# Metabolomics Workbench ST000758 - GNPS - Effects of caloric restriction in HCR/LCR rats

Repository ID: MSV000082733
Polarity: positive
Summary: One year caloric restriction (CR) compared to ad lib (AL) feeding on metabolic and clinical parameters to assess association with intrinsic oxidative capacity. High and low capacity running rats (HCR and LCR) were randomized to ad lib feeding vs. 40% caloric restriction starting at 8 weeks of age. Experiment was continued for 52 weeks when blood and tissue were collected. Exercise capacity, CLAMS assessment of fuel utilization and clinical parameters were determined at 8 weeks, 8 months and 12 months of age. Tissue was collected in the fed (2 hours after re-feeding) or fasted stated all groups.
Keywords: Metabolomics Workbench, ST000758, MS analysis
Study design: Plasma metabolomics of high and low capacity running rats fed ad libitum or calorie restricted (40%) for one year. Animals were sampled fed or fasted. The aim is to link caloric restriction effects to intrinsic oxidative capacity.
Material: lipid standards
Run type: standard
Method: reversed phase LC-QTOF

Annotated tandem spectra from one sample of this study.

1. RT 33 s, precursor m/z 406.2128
[93.0702, 3]
[105.0703, 23] = C8H9+
[106.0734, 13]
[107.0762, 3]
[121.0651, 15] = C8H9O+
[122.0689, 9]
[123.0707, 3]
[147.0639, 3]
[268.1255, 5]
[269.1292, 7] = C16H17N2O2+ (C8H11NO lost)
[371.1767, 3]
[388.1852, 3]
[389.1872, 100] = C24H25N2O3+ (NH3 lost)
[406.2137, 15] = precursor
Result: Formula only (level 4): ion C24H28N3O3+; adduct uncertain.

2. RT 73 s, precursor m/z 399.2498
[55.0586, 1]
[57.0727, 2]
[101.0971, 3]
[143.0098, 3] = C2H8O5P+
[199.0731, 20] = C6H16O5P+
[214.9565, 2]
[256.9658, 5]
[274.9773, 1]
[278.9409, 1]
[299.1629, 31] = C12H28O6P+ (C6H12O lost)
[338.9675, 11]
[356.9822, 4]
[381.3152, 2]
[399.2506, 100] = precursor
Result: [M+H]+ of C18H39O7P: Tri(butoxyethyl)phosphate, CCCCOCCOP(=O)(OCCOCCCC)OCCOCCCC, or an isomer much like it. Estimated probability 0.94.
Candidates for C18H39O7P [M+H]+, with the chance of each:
Tri(butoxyethyl)phosphate, CCCCOCCOP(=O)(OCCOCCCC)OCCOCCCC: 0.48
other: 0.52

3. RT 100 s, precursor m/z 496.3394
[89.0604, 1]
[104.1096, 3]
[124.9996, 1] = C2H6O4P+
[133.0853, 4]
[184.0736, 24] = C5H15NO4P+
[279.9487, 1]
[283.1748, 17]
[436.0405, 2]
[461.4381, 2]
[478.3288, 7] = C24H49NO6P+ (H2O lost)
[479.3933, 2]
[494.7678, 1]
[494.8211, 1]
[496.3393, 100] = precursor
Result: Composition C24H51NO7P+; not identified further. Estimated probability 1.00.

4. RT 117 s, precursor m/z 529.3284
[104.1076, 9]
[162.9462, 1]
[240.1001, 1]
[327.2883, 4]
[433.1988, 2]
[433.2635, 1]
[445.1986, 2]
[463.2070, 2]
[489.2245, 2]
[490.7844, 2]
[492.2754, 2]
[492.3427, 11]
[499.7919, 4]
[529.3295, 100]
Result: No confident match or formula.

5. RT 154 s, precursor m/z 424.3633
[89.0627, 11]
[112.9226, 5]
[133.0851, 21]
[149.0241, 22]
[151.1015, 7]
[153.0041, 11]
[177.1124, 13]
[221.1384, 5]
[233.0070, 9]
[239.1479, 100] = C10H23O6+ (C12H27N lost)
[279.1532, 6]
[327.2051, 6]
[407.3346, 61] = C22H47O6+ (NH3 lost)
[424.3627, 79] = precursor
Result: [M+NH4]+ of C22H46O6: Laureth-5, CCCCCCCCCCCCOCCOCCOCCOCCOCCO, or an isomer much like it. Estimated probability 0.90.
Candidates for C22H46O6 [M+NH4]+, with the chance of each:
Laureth-5, CCCCCCCCCCCCOCCOCCOCCOCCOCCO: 0.32
CCCCCCC(C)CCCCOCCOCCOCCOCCOCCO: 0.05
CCCCCCCCCC(C)COCCOCCOCCOCCOCCO: 0.04
CCCCCCCCCCC(C)OCCOCCOCCOCCOCCO: 0.04
other: 0.55

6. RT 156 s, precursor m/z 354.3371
[69.0723, 6]
[81.0695, 7] = C6H9+
[83.0863, 6] = C6H11+
[95.0861, 6] = C7H11+
[121.1006, 5] = C9H13+
[123.1166, 5] = C9H15+
[175.1487, 11] = C13H19+ (C9H25NO2 lost)
[212.1998, 10] = C13H26NO+ (C9H18O lost)
[228.1967, 12] = C13H26NO2+ (C9H18 lost)
[301.2899, 10] = C22H37+ (2 H2O + NH3 lost)
[319.2989, 40] = C22H39O+ (H2O + NH3 lost)
[336.3291, 37]
[337.3074, 24]
[354.3369, 100] = precursor
Result: Composition C22H44NO2+; not identified further. Estimated probability 1.00.

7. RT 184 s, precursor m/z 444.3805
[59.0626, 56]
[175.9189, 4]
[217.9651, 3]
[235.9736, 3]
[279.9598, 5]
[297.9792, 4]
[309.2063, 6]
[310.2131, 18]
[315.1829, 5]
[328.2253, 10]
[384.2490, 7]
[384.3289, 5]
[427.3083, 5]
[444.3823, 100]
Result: Unknown.

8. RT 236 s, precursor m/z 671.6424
[147.1150, 3]
[210.1846, 3]
[281.1969, 3]
[301.2875, 15] = C22H37+
[319.3002, 51] = C22H39O+
[336.3266, 100] = C22H42NO+
[537.4127, 4]
[671.6481, 62] = precursor
Result: Composition C44H83N2O2+; not identified further. Estimated probability 0.98.

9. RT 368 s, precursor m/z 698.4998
[119.0856, 19] = C9H11+
[413.3265, 3]
[547.3989, 4] = C33H55O6+ (C9H13NO lost)
[681.4718, 100] = C42H65O7+ (NH3 lost)
[698.4968, 44] = precursor
Result: Ion formula probably C42H68NO7+. Estimated probability 0.58.

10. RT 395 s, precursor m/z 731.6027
[124.9977, 2] = C4HN2O3+
[166.0692, 1]
[184.0735, 33] = C5H15NO4P+
[341.1571, 2]
[341.2692, 2]
[671.2266, 1]
[731.6041, 100] = precursor
Result: Fragments are those of a sphingomyelin. Mass fits SM 36:1;O2, C41H83N2O6P, as [M+H]+.

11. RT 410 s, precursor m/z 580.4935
[149.0961, 4]
[191.1052, 4]
[201.1646, 3]
[229.1590, 10] = C16H21O+
[247.1712, 9]
[249.1883, 3]
[257.1523, 7] = C17H21O2+
[275.1646, 24] = C17H23O3+
[293.1750, 26] = C17H25O4+
[311.1844, 4] = C17H27O5+
[517.4630, 44] = C34H61O3+ (CH5NO2 lost)
[545.4548, 8] = C35H61O4+ (H2O + NH3 lost)
[563.4673, 100] = C35H63O5+ (NH3 lost)
[580.4940, 75] = precursor
Result: C35H66NO5+; most likely C35H62O5 as [M+NH4]+. No structure assigned. Estimated probability 0.89.

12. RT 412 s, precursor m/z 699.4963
[120.9653, 1]
[579.5352, 24] = C35H72NaO4+ (C2HO4P lost)
[601.5167, 30] = C37H70NaO4+ (H3PO4 lost)
[699.4920, 100] = precursor
Result: C37H73NaO8P+; most likely C37H73O8P as [M+Na]+. No structure assigned. Estimated probability 0.99.

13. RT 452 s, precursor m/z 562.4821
[517.4600, 100] = C34H61O3+ (CH3NO lost)
[545.4553, 14] = C35H61O4+ (NH3 lost)
[562.4824, 18] = precursor
Result: Formula only (level 4): C35H60O4, [M+NH4]+.

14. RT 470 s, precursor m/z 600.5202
[95.0857, 2]
[183.1738, 4] = C12H23O+
[327.2504, 12]
[355.2832, 20] = C21H39O4+
[383.3148, 83] = C23H43O4+
[411.3413, 9]
[415.2546, 3]
[439.3778, 52] = C27H51O4+ (C8H19NO2 lost)
[467.4129, 15] = C32H53NO+•
[495.4346, 6]
[495.4506, 3]
[600.5220, 100] = precursor
Result: triacylglycerol; TG 32:0; C35H66O6; [M+NH4]+. Sum composition; the individual chains are not resolved.

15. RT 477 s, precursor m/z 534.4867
[107.0496, 17] = C7H7O+
[143.0146, 6]
[145.0117, 5]
[149.0602, 46] = C9H9O2+
[163.1107, 4] = C11H15O+
[167.0708, 21] = C9H11O3+
[205.1222, 6] = C13H17O2+
[330.2214, 4]
[331.2148, 13]
[405.3371, 78] = C26H45O3+ (C8H19N lost)
[461.3988, 100] = C30H53O3+ (C4H11N lost)
[517.4130, 42]
[517.4584, 24]
[534.4855, 87] = precursor
Result: C34H64NO3+; most likely C34H60O3 as [M+NH4]+. No structure assigned. Estimated probability 0.94.
Candidates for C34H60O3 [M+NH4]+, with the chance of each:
heptadecyl 3-(3,5-ditert-butyl-4-hydroxyphenyl)propanoate, CCCCCCCCCCCCCCCCCOC(=O)CCc1cc(C(C)(C)C)c(O)c(C(C)(C)C)c1: 0.48
other: 0.52

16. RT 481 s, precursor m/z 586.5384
[313.2729, 19] = C19H37O3+
[341.3060, 3]
[551.5032, 100] = C35H67O4+ (H2O + NH3 lost)
[569.4239, 9]
[569.5016, 5]
[569.5433, 2]
[586.5436, 13] = precursor
Result: C35H72NO5+; most likely C35H68O5 as [M+NH4]+. No structure assigned. Estimated probability 0.95.

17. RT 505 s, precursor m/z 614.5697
[313.2750, 10] = C19H37O3+
[327.2890, 41] = C20H39O3+
[341.3027, 9]
[579.5327, 100] = C37H71O4+ (H2O + NH3 lost)
[597.5554, 3]
[614.5740, 25] = precursor
Result: diacylglycerol; DG 17:0_17:0; C37H72O5; [M+NH4]+. Branching and the place of the chain on the backbone are not determined.

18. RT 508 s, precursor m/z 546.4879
[147.0430, 7] = C9H7O2+
[165.0542, 13] = C9H9O3+
[203.1059, 6] = C13H15O2+
[221.1173, 16] = C13H17O3+
[259.1684, 20] = C17H23O2+
[277.1781, 3]
[473.4020, 11]
[529.4604, 100] = C35H61O3+ (NH3 lost)
[546.4916, 11] = precursor
Result: Composition C35H64NO3+; not identified further. Estimated probability 1.00.

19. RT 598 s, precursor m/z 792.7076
[311.2503, 6]
[401.1850, 5]
[493.4232, 6] = C31H57O4+
[495.4485, 8]
[519.4439, 6]
[521.4568, 54] = C33H61O4+
[523.4683, 6]
[535.4706, 12] = C34H63O4+
[547.4718, 9] = C35H63O4+
[549.4799, 18]
[607.5551, 7]
[757.6490, 5]
[775.7076, 7] = C49H93NO5+•
[792.7041, 100] = precursor
Result: Level 3: TG 46:2 | C49H90O6 | [M+NH4]+. Only the total of carbons and double bonds is known.

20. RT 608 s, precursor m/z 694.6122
[153.0910, 5] = C9H13O2+
[191.1057, 3]
[191.1797, 3] = C14H23+
[205.1224, 3]
[219.1375, 4] = C14H19O2+
[247.2411, 2]
[265.2515, 4] = C18H33O+
[417.3361, 4] = C27H45O3+
[457.3674, 10] = C30H49O3+
[471.3815, 4] = C31H51O3+
[485.3969, 5] = C32H53O3+
[579.5345, 80] = C40H69NO+•
[677.5868, 22] = C46H77O3+ (NH3 lost)
[694.6121, 100] = precursor
Result: Formula only (level 4): ion C46H80NO3+; adduct uncertain.
